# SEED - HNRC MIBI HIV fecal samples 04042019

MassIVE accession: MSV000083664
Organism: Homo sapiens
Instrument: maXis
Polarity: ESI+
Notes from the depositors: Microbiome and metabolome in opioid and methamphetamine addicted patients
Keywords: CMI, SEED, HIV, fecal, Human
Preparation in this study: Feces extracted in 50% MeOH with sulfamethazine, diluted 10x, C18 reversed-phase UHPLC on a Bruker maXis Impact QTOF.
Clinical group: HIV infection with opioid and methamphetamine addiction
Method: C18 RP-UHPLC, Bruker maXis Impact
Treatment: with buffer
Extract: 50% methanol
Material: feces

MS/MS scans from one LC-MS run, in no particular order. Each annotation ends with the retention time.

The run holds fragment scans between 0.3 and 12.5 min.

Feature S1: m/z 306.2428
**dominant (above 60% of base peak)** 306.2421 [C19H32NO2+ precursor]
**major (25-60%)** 80.0502 [C5H6N+]
**trace (below 5%)** 83.0859 [C6H11+], 95.0843, 97.0651 [C6H9O+], 123.1170 [C9H15+]
Result: Ion formula C19H32NO2+; adduct and structure open. Estimated probability 0.93. Elutes at 279 s.

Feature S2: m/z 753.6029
**dominant (above 60% of base peak)** 359.2938 [C24H39O2+]
**major (25-60%)** 360.2967
**minor (5-25%)** 149.1311, 163.1496, 195.1390, 203.1792 [C15H23+], 245.2258 [C18H29+], 249.1830, 323.2730 [C24H35+], 341.2825 [C24H37O+]
Result: Ion formula C48H81O6+; adduct and structure open. Class: Steroids and steroid derivatives. Estimated probability 1.00. Elutes at 412 s.

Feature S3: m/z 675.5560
**dominant (above 60% of base peak)** 357.2783 [C24H37O2+]
**major (25-60%)** 358.2826
**minor (5-25%)** 149.1315 [C11H17+], 215.1791 [C16H23+], 247.1681 [C16H23O2+], 247.2430 [C18H31+], 265.2513 [C18H33O+], 283.2623 [C18H35O2+], 311.2748, 339.2663 [C24H35O+]
Result: Ion formula C42H75O6+; adduct and structure open. Estimated probability 0.90. Elutes at 574 s.

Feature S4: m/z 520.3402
**dominant (above 60% of base peak)** 184.0726 [C5H15NO4P+]
**minor (5-25%)** 86.0983, 104.1079, 125.0009, 316.1906, 520.3384 [C26H51NO7P+ precursor]
**trace (below 5%)** 185.0757, 219.1751 [C15H23O+], 337.2711, 502.3290 [C26H49NO6P+ (loss of H2O)]
Result: [M+H]+ of LPC 18:2, C26H50NO7P (rule-based lipid annotation). Elutes at 382 s.

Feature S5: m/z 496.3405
**dominant (above 60% of base peak)** 184.0730 [C5H15NO4P+]
**minor (5-25%)** 104.1069 [C5H14NO+], 124.9997 [C2H6O4P+], 185.0771, 496.3387 [C24H51NO7P+ precursor]
**trace (below 5%)** 86.0967 [C5H12N+], 313.2729 [C19H37O3+]
Result: [M+H]+ of LPC 16:0, C24H50NO7P (rule-based lipid annotation). Branching and the place of the chain on the backbone are not determined. Elutes at 393 s.

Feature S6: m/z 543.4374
**dominant (above 60% of base peak)** 90.0553 [C3H8NO2+], 272.2218 [C15H30NO3+]
**minor (5-25%)** 183.1741 [C12H23O+], 273.2253
Result: Ion formula C30H59N2O6+; adduct and structure open. Class: Carboxylic acids and derivatives. Estimated probability 0.99. Elutes at 377 s.

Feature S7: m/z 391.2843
**dominant (above 60% of base peak)** 145.1012 [C11H13+], 309.2580 [C23H33+ (loss of CH6O4)]
**major (25-60%)** 149.1321 [C11H17+], 201.1639 [C15H21+], 215.1794 [C16H23+], 310.2610, 337.2539 [C24H33O+ (loss of 3 H2O)], 355.2625 [C24H35O2+ (loss of 2 H2O)]
**minor (5-25%)** 119.0856 [C9H11+], 147.1159 [C11H15+]
Result: Level 2: 12-Ketolithocholic acid | C24H38O4 | [M+H]+ | C12(C)CCC(O)CC1CCC1C2CC(=O)C2(C)C(C(C)CCC(=O)O)CCC12. Elutes at 338 s.

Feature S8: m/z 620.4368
**dominant (above 60% of base peak)** 133.0856 [C6H13O3+], 233.1895 [C16H25O+], 277.2158 [C18H29O2+]
**major (25-60%)** 89.0600 [C4H9O2+], 165.0908 [C10H13O2+], 177.1120 [C8H17O4+], 603.4095 [C32H59O10+ (loss of NH3)]
**minor (5-25%)** 121.0644 [C8H9O+], 278.2195, 620.4353 [C32H62NO10+ precursor]
Result: C32H62NO10+; most likely C32H58O10 as [M+NH4]+. No structure assigned. Class: Benzene and substituted derivatives. Estimated probability 0.97. Elutes at 401 s.
Candidates for C32H58O10 [M+NH4]+, with the chance of each: 44% Igepal CA, CC(C)(C)CC(C)(C)c1ccc(OCCOCCOCCOCCOCCOCCOCCOCCOCCO)cc1; 14% CCCCCCCCc1ccc(OCCOCCOCCOCCOCCOCCOCCOCCOCCO)cc1; 42% something else

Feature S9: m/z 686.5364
**dominant (above 60% of base peak)** 309.2580 [C23H33+], 355.2644 [C24H35O2+]
**major (25-60%)** 310.2604, 337.2517 [C24H33O+], 430.2950 [C26H40NO4+]
**minor (5-25%)** 135.1167 [C10H15+], 245.1531 [C16H21O2+], 356.2672, 412.2807 [C23H40O6+•], 431.2971
Result: C42H72NO6+; most likely C42H71NO6 as [M+H]+. No structure assigned. Class: Steroids and steroid derivatives. Estimated probability 0.95. Elutes at 596 s.
Candidates for C42H71NO6 [M+H]+, with the chance of each: 18% CCCCCCCCCCCCCCCC(=O)OC1CCC2(C)C(CCC3C2CC(=O)C2(C)C(C(C)CCC(=O)NCC(=O)O)CCC32)C1 (in silico); 82% something else

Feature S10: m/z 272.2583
**dominant (above 60% of base peak)** 254.2469 [C16H32NO+ (loss of H2O)]
**minor (5-25%)** 86.0596 [C4H8NO+], 100.0753 [C5H10NO+], 255.2505, 272.2580 [C16H34NO2+ precursor]
**trace (below 5%)** 212.2349
Result: C16H34NO2+; most likely C16H33NO2 as [M+H]+. No structure assigned. Estimated probability 0.81. Elutes at 318 s.
Candidates for C16H33NO2 [M+H]+, with the chance of each: 11% CCCCCCCCCCCCN1CCOC(O)C1 (in silico); 89% something else

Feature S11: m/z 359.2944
**dominant (above 60% of base peak)** 135.1172 [C10H15+], 149.1313
**major (25-60%)** 95.0857 [C7H11+], 107.0850 [C8H11+], 109.1009 [C8H13+], 121.1016 [C9H13+], 163.1478 [C12H19+], 359.2946 [C24H39O2+ precursor]
**minor (5-25%)** 81.0694 [C6H9+], 133.1012 [C10H13+]
Result: Ion formula C24H39O2+; adduct and structure open. Class: Steroids and steroid derivatives. Estimated probability 1.00. Elutes at 412 s.

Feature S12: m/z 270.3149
**dominant (above 60% of base peak)** 270.3153 [C18H40N+ precursor]
**major (25-60%)** 186.2213 [C12H28N+ (loss of C6H12)]
**trace (below 5%)** 100.1123 [C6H14N+], 102.1302, 184.2064 [C12H26N+ (loss of C6H14)], 187.2254
Result: Ion formula C18H40N+; adduct and structure open. Class: Organonitrogen compounds. Estimated probability 1.00. Elutes at 359 s.

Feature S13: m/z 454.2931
**dominant (above 60% of base peak)** 313.2732 [C19H37O3+]
**minor (5-25%)** 282.2790 [C18H36NO+], 314.2760
**trace (below 5%)** 155.0101 [C3H8O5P+]
Result: [M+H]+ of LPE 16:0, C21H44NO7P (rule-based lipid annotation). The spectrum gives chain length, not branching or attachment site. Elutes at 385 s.
